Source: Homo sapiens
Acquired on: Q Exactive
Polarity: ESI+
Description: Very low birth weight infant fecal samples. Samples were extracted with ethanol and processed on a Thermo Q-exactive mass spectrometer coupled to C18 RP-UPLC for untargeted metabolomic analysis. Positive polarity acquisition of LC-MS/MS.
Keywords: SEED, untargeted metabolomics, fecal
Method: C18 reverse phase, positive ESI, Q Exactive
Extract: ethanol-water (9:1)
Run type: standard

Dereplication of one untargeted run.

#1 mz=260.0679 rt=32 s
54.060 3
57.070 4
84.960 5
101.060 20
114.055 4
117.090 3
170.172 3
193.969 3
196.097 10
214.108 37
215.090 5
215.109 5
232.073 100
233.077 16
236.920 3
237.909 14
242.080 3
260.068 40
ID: The ion is C12H15KNO3+. Another ion of the same compound would help confirm this.
Peaks: 57.070 C4H9+; 101.060 C5H9O2+ loss of C7H6KNO; 196.097 C10H14NO3+ loss of C2HK; 232.073 C11H15KNO2+ loss of CO; 260.068 C12H15KNO3+ (precursor)

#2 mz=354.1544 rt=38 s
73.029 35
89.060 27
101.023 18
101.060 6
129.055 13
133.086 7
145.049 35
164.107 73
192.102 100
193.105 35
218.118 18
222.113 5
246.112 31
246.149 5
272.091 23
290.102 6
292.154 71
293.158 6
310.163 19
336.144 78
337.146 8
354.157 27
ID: C17H24NO7+; most likely C17H23NO7 as [M+H]+. No structure assigned.
Peaks: 73.029 C3H5O2+; 89.060 C4H9O2+; 101.023 C4H5O3+; 101.060 C5H9O2+; 129.055 C6H9O3+; 133.086 C6H13O3+; 145.049 C6H9O4+; 164.107 C10H14NO+ loss of C7H10O6; 192.102 C11H14NO2+ loss of C6H10O5; 218.118 C13H16NO2+ loss of C4H8O5; 222.113 C12H16NO3+ loss of C5H8O4; 246.112 C14H16NO3+ loss of C3H8O4; 246.149 C15H20NO2+ loss of C2H4O5; 272.091 C15H14NO4+ loss of C2H10O3; 290.102 C15H16NO5+ loss of C2H8O2; 292.154 C16H22NO4+ loss of CH2O3; 310.163 C16H24NO5+ loss of CO2; 336.144 C17H22NO6+ loss of H2O; 354.157 C17H24NO7+ (precursor)

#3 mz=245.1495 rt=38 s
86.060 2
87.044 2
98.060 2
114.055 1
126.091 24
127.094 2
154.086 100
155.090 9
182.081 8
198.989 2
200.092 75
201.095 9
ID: The ion is C11H21N2O4+.
Peaks: 126.091 C7H12NO+ loss of C4H9NO3; 154.086 C8H12NO2+ loss of C3H9NO2; 182.081 C9H12NO3+ loss of C2H9NO; 200.092 C9H14NO4+ loss of C2H7N

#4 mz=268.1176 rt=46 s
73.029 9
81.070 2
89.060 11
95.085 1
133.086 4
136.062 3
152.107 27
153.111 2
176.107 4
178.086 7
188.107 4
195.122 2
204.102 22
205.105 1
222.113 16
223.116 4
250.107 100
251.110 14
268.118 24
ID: C13H18NO5+; most likely C13H17NO5 as [M+H]+. No structure assigned.
Peaks: 73.029 C3H5O2+ loss of C10H13NO3; 89.060 C4H9O2+ loss of C9H9NO3; 133.086 C6H13O3+ loss of C7H5NO2; 152.107 C9H14NO+ loss of C4H4O4; 176.107 C11H14NO+ loss of C2H4O4; 178.086 C10H12NO2+ loss of C3H6O3; 188.107 C12H14NO+ loss of CH4O4; 204.102 C12H14NO2+ loss of CH2O2 + H2O; 222.113 C12H16NO3+ loss of CH2O2; 250.107 C13H16NO4+ loss of H2O; 268.118 C13H18NO5+ (precursor)

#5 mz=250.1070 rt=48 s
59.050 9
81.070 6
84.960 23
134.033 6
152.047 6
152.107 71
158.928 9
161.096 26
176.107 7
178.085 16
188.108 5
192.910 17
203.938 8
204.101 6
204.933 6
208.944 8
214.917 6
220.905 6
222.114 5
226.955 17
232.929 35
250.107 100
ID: The ion is C13H16NO4+. Another ion of the same compound would help confirm this.
Peaks: 59.050 C3H7O+ loss of C10H9NO3; 81.070 C6H9+ loss of C7H7NO4; 152.107 C9H14NO+ loss of C4H2O3; 161.096 C11H13O+ loss of C2H3NO3; 176.107 C11H14NO+ loss of C2H2O3; 178.085 C10H12NO2+ loss of C3H4O2; 204.101 C12H14NO2+ loss of CH2O2; 250.107 C13H16NO4+ (precursor)
